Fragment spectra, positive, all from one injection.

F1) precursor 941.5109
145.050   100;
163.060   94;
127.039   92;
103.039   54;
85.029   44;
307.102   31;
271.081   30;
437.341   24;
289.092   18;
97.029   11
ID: The ion is C48H77O18+. Class: Prenol lipids. Confidence 0.99. Observed at 314 s.
Annotated peaks: m/z 85.029 C4H5O2+; m/z 97.029 C5H5O2+; m/z 103.039 C4H7O3+; m/z 145.050 C6H9O4+; m/z 163.060 C6H11O5+; m/z 271.081 C12H15O7+; m/z 289.092 C12H17O8+; m/z 307.102 C12H19O9+; m/z 437.341 C30H45O2+

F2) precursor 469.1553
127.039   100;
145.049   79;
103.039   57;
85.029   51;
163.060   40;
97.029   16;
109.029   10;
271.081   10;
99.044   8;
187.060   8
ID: The ion is C18H29O14+. Confidence 0.98. Observed at 314 s.
Annotated peaks: m/z 85.029 C4H5O2+; m/z 97.029 C5H5O2+; m/z 99.044 C5H7O2+; m/z 103.039 C4H7O3+; m/z 109.029 C6H5O2+; m/z 145.049 C6H9O4+; m/z 163.060 C6H11O5+; m/z 187.060 C8H11O5+; m/z 271.081 C12H15O7+ loss of C6H14O7

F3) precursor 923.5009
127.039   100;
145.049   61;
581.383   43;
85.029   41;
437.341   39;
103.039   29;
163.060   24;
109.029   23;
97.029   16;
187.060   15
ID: The ion is C48H75O17+. Confidence 0.95. Observed at 318 s.
Annotated peaks: m/z 85.029 C4H5O2+; m/z 97.029 C5H5O2+; m/z 103.039 C4H7O3+; m/z 109.029 C6H5O2+; m/z 145.049 C6H9O4+; m/z 163.060 C6H11O5+; m/z 187.060 C8H11O5+; m/z 437.341 C30H45O2+; m/z 581.383 C36H53O6+

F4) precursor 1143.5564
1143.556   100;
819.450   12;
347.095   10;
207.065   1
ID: The ion is C54H88NaO24+. Class: Prenol lipids. Confidence 0.99. Observed at 320 s.
Chance of each structure for C54H88O24 [M+Na]+: Helixoside A, CC1(C)CCC2(C(=O)OC3OC(COC4OC(CO)C(O)C(O)C4O)C(O)C(O)C3O)CCC3(C)C(=CCC4C5(C)CCC(OC6OC(CO)C(O)C(O)C6OC6OC(CO)C(O)C(O)C6O)C(C)(CO)C5CCC43C)C2C1 (16%); CC1(C)CCC2(C(=O)O)CCC3(C)C(=CCC4C5(C)CCC(OC6OC(CO)C(O)C(OC7OC(CO)C(O)C(OC8OC(CO)C(O)C(O)C8O)C7O)C6OC6OC(CO)C(O)C(O)C6O)C(C)(CO)C5CCC43C)C2C1 (5%); Araliasaponin VI, CC1(C)CCC2(C(=O)OC3OC(CO)C(O)C(O)C3O)C(O)CC3(C)C(=CCC4C5(C)CCC(OC6OC(CO)C(O)C(OC7OC(CO)C(O)C(O)C7O)C6OC6OC(CO)C(O)C(O)C6O)C(C)(C)C5CCC43C)C2C1 (4%); CC1(C)CCC2(C(=O)O)CCC3(C)C(=CCC4C5(C)CCC(OC6OC(CO)C(O)C(OC7OC(CO)C(O)C(O)C7O)C6OC6OC(CO)C(O)C(O)C6OC6OC(CO)C(O)C(O)C6O)C(C)(CO)C5CCC43C)C2C1 (4%); something else (71%)
Annotated peaks: m/z 207.065 C11H11O4+; m/z 347.095 C12H20NaO10+; m/z 819.450 C42H68NaO14+; m/z 1143.556 C54H88NaO24+ (precursor)

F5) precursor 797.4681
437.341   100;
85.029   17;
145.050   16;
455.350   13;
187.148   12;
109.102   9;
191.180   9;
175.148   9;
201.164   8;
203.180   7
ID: C42H69O14+; most likely C42H68O14 as [M+H]+. No structure assigned. Confidence 0.94. Observed at 320 s.
Annotated peaks: m/z 85.029 C4H5O2+; m/z 109.102 C8H13+; m/z 145.050 C6H9O4+; m/z 175.148 C13H19+; m/z 187.148 C14H19+; m/z 191.180 C14H23+; m/z 201.164 C15H21+; m/z 203.180 C15H23+; m/z 437.341 C30H45O2+; m/z 455.350 C30H47O3+

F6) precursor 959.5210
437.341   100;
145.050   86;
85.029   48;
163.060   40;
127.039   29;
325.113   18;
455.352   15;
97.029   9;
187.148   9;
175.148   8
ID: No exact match. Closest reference: Mogroside III-A1, CC(CCC(OC1OC(COC2OC(CO)C(O)C(O)C2O)C(O)C(O)C1OC1OC(CO)C(O)C(O)C1O)C(C)(C)O)C1CCC2(C)C3CC=C4C(CCC(O)C4(C)C)C3(C)C(O)CC12C ([M+H]+ 963.5523), shifted by -4.0313 (-H4). So [M+H]+ of C48H78O19. Most simply four fewer hydrogens (two more double bonds or rings), position undetermined. Treat the relationship as a lead only. Observed at 320 s.
Annotated peaks: m/z 85.029 C4H5O2+; m/z 97.029 C5H5O2+; m/z 145.050 C6H9O4+; m/z 163.060 C6H11O5+; m/z 175.148 C13H19+; m/z 187.148 C14H19+; m/z 325.113 C12H21O10+; m/z 437.341 C30H45O2+; m/z 455.352 C30H47O3+

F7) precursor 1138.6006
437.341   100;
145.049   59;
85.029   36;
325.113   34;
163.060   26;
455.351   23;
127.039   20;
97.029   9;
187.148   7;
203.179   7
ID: C54H92NO24+; most likely C54H88O24 as [M+NH4]+. No structure assigned. Class: Prenol lipids. Confidence 0.96. Observed at 321 s.
Annotated peaks: m/z 85.029 C4H5O2+; m/z 97.029 C5H5O2+; m/z 145.049 C6H9O4+; m/z 163.060 C6H11O5+; m/z 187.148 C14H19+; m/z 203.179 C15H23+; m/z 325.113 C12H21O10+; m/z 437.341 C30H45O2+; m/z 455.351 C30H47O3+

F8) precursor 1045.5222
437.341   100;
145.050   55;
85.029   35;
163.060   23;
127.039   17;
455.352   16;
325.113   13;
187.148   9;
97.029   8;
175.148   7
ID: The ion is C51H81O22+. Class: Prenol lipids. Confidence 0.96. Observed at 324 s.
Annotated peaks: m/z 85.029 C4H5O2+; m/z 97.029 C5H5O2+; m/z 145.050 C6H9O4+; m/z 163.060 C6H11O5+; m/z 175.148 C13H19+; m/z 187.148 C14H19+; m/z 325.113 C12H21O10+; m/z 437.341 C30H45O2+; m/z 455.352 C30H47O3+

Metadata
Organism: Ananas comosus
Mass spectrometer: Orbitrap Fusion
This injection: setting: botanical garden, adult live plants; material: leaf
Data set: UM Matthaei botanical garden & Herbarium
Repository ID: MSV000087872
